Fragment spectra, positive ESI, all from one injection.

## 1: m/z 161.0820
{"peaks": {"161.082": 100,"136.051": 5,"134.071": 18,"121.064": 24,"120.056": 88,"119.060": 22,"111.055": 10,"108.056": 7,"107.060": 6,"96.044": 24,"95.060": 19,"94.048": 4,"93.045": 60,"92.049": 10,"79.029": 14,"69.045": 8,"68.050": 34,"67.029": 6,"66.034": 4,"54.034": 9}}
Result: The ion is C8H9N4+. Eluted at 2 s.

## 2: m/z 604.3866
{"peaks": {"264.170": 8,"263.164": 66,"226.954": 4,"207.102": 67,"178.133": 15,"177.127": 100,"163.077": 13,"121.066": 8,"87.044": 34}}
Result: Cc1cc(CCC(=O)OCCOCCOCCOC(=O)CCc2cc(C)c(O)c(C(C)(C)C)c2)cc(C(C)(C)C)c1O or a close isomer (C34H50O8, [M+NH4]+). Likely class: Benzene and substituted derivatives. Eluted at 16 s.
Chance of each structure for C34H50O8 [M+NH4]+: Cc1cc(CCC(=O)OCCOCCOCCOC(=O)CCc2cc(C)c(O)c(C(C)(C)C)c2)cc(C(C)(C)C)c1O: 43%; other: 57%

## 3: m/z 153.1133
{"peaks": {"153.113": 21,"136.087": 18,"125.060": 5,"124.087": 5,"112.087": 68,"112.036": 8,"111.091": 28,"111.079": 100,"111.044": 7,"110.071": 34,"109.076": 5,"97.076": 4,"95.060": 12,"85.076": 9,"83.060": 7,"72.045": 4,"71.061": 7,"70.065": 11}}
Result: The ion is C7H13N4+. Eluted at 9 s.

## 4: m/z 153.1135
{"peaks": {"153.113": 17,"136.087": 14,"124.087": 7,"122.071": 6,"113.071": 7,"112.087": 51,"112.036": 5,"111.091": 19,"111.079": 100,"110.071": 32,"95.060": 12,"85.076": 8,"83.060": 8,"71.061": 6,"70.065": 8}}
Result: The ion is C7H13N4+. Eluted at 35 s.

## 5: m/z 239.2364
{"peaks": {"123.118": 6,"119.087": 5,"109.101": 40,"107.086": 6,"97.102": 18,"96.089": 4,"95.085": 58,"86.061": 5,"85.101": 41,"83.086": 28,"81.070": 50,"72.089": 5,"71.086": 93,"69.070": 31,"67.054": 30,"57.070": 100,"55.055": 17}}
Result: The ion is C16H31O+. Likely class: Fatty Acyls. Eluted at 4 s.

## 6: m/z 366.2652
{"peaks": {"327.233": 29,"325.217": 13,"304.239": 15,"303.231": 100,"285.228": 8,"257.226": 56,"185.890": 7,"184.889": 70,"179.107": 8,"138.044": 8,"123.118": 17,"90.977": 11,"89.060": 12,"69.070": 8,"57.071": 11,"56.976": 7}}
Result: C21H36NO4+; most likely C21H32O4 as [M+NH4]+. No structure assigned. Eluted at 320 s.

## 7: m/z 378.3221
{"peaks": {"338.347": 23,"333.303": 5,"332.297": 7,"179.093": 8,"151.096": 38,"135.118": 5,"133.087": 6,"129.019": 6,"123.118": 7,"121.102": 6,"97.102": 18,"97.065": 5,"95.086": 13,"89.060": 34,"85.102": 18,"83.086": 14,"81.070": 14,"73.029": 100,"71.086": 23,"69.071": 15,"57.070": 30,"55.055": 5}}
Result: C20H44NO5+; most likely C20H40O5 as [M+NH4]+. No structure assigned. Eluted at 341 s.
Chance of each structure for C20H40O5 [M+NH4]+: CCCCCCCCCCCCCOCCOCCOCCOC=O (in silico): 17%; other: 83%

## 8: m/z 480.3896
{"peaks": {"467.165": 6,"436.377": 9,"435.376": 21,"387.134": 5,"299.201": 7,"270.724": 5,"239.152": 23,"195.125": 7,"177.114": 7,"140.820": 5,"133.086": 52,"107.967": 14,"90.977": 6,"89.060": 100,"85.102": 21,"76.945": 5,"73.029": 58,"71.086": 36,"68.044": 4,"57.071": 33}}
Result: The ion is C25H54NO7+. Likely class: Carboxylic acids and derivatives. Eluted at 344 s.

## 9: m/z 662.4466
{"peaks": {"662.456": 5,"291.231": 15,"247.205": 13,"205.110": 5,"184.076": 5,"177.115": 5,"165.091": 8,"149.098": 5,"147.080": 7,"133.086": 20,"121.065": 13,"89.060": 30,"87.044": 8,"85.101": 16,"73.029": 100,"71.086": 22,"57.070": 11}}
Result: C34H64NO11+; most likely C34H60O11 as [M+NH4]+. No structure assigned. Likely class: Benzene and substituted derivatives. Eluted at 329 s.
Chance of each structure for C34H60O11 [M+NH4]+: CCCCCCCCCc1ccc(OCCOCCOCCOCCOCCOCCOCCOCCOCCOC=O)cc1 (in silico): 14%; CCCCCCCCCc1ccc(OCCOCCOCCOCCOCCOCCOCCOCCOCCC(=O)O)cc1: 13%; CCCCCCCCCc1ccc(OCCOCCOCCOCCOCCOCCOCCOCCOCC(=O)OC)cc1: 5%; other: 68%

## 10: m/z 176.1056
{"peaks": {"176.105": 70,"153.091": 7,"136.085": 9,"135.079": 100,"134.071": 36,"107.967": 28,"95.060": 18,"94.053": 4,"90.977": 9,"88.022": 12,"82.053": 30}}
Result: The ion is C9H15NNaO+. This ion alone may not settle the call. Eluted at 452 s.

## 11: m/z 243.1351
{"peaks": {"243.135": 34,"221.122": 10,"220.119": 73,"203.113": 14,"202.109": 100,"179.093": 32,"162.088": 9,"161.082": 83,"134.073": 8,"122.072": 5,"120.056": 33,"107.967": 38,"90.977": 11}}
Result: The ion is C12H15N6+. This ion alone may not settle the call. Eluted at 36 s.

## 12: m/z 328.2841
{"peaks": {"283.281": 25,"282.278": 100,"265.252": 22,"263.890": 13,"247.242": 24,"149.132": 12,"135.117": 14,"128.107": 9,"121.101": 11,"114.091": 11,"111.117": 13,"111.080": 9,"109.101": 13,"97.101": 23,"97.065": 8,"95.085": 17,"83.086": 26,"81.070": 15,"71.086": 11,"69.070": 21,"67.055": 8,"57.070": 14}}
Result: The ion is C19H38NO3+. Eluted at 324 s.

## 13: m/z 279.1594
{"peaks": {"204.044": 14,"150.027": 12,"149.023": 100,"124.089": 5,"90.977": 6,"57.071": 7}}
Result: C16H23O4+; most likely C16H22O4 as [M+H]+. No structure assigned. Likely class: Benzene and substituted derivatives. Eluted at 6 s.
Chance of each structure for C16H22O4 [M+H]+: Dibutyl phthalate, CCCCOC(=O)c1ccccc1C(=O)OCCCC: 30%; Diisobutyl phthalate, CC(C)COC(=O)c1ccccc1C(=O)OCC(C)C: 6%; other: 64%

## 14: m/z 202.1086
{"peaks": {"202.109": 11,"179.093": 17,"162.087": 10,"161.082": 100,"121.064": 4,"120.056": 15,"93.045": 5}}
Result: The ion is C10H12N5+. Eluted at 5 s.

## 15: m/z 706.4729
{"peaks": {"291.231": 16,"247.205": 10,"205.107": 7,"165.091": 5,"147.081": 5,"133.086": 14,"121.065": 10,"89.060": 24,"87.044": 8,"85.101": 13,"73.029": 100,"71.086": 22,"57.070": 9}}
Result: C36H68NO12+; most likely C36H64O12 as [M+NH4]+. No structure assigned. Eluted at 328 s.
Chance of each structure for C36H64O12 [M+NH4]+: CCCCCCCCCc1ccc(OCCOCCOCCOCCOCCOCCOCCOCCOCCOCCOC=O)cc1 (in silico): 15%; CCCCCCCCCc1ccc(OCCOCCOCCOCCOCCOCCOCCOCCOCCOCC(=O)OC)cc1: 8%; CCCCCCCCCc1ccc(OCCOCCOCCOCCOCCOCCOCCOCCOCCOCCC(=O)O)cc1: 7%; other: 70%

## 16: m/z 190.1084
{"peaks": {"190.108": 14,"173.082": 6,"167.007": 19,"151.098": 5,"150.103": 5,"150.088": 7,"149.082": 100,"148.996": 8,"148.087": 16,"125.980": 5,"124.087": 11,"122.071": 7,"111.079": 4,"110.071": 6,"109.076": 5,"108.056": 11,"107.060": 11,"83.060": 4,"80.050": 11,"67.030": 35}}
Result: The ion is C9H12N5+. Eluted at 35 s.

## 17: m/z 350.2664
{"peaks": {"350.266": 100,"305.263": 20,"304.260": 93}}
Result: The ion is C19H37NNaO3+. This ion alone may not settle the call. Eluted at 324 s.

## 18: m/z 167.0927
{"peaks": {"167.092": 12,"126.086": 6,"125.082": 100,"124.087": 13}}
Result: C7H11N4O+; most likely C7H10N4O as [M+H]+. No structure assigned. Likely class: Organonitrogen compounds. Eluted at 34 s.
Chance of each structure for C7H10N4O [M+H]+: CC(=O)Nc1nc(C)nc(C)n1 (in silico): 6%; CC(=O)Nc1nnc(C)c(C)n1 (in silico): 5%; N-[6-(methylamino)pyrimidin-4-yl]acetamide, CNc1cc(NC(C)=O)ncn1: 4%; other: 85%

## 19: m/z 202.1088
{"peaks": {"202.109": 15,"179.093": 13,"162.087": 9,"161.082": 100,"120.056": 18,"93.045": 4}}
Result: The ion is C10H12N5+. Eluted at 35 s.

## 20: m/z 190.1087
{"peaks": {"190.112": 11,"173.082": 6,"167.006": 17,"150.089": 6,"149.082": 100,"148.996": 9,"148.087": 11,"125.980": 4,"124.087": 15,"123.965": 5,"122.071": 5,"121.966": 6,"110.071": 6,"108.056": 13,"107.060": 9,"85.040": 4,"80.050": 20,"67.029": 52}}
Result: The ion is C9H12N5+. Eluted at 6 s.

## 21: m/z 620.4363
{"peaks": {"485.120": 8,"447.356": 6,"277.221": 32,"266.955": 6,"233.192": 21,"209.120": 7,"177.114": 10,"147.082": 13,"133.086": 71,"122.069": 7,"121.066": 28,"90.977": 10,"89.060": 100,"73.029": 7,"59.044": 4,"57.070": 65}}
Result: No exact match. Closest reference: Nonoxynol-9, CCCCCCCCCc1ccc(OCCOCCOCCOCCOCCOCCOCCOCCOCCO)cc1 ([M+NH4]+ 634.4525), shifted by -14.0157 (-CH2). Formula C32H58O10, [M+NH4]+. The formula is firmer than the structure. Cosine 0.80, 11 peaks. Eluted at 24 s.

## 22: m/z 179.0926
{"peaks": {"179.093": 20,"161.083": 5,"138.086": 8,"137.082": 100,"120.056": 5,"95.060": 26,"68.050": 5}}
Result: The ion is C8H11N4O+. Eluted at 3 s.

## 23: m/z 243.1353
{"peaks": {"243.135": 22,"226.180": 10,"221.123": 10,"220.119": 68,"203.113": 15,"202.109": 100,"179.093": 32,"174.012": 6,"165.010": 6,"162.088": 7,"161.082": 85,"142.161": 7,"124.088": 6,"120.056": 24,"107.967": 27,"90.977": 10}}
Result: The ion is C12H15N6+. This ion alone may not settle the call. Eluted at 7 s.

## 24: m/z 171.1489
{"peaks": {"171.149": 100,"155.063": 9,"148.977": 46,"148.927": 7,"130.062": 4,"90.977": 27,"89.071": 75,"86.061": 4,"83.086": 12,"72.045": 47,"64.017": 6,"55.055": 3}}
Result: C9H19N2O+; most likely C9H18N2O as [M+H]+. No structure assigned. Eluted at 14 s.
Chance of each structure for C9H18N2O [M+H]+: 3-Cyclohexyl-1,1-dimethylurea, CN(C)C(=O)NC1CCCCC1: 26%; other: 74%

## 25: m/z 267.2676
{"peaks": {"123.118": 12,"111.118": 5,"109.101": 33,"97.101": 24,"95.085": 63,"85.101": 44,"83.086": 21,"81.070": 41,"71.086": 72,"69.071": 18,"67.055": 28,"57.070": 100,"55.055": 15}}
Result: The ion is C18H35O+. Likely class: Fatty Acyls. Eluted at 3 s.

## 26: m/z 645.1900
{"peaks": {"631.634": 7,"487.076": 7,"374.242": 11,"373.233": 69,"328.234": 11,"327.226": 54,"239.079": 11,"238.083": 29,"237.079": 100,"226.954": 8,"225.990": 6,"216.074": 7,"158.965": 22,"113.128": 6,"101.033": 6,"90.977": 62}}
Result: Formula only (level 4): C32H31F3N2O7S, [M+H]+. Eluted at 368 s.

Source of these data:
MS platform: Q Exactive
Preparation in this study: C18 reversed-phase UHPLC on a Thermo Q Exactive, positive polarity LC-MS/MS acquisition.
Method: C18 RP-UHPLC, positive mode, Q Exactive
Run type: pooled QC
Study: ONR HumanStudy
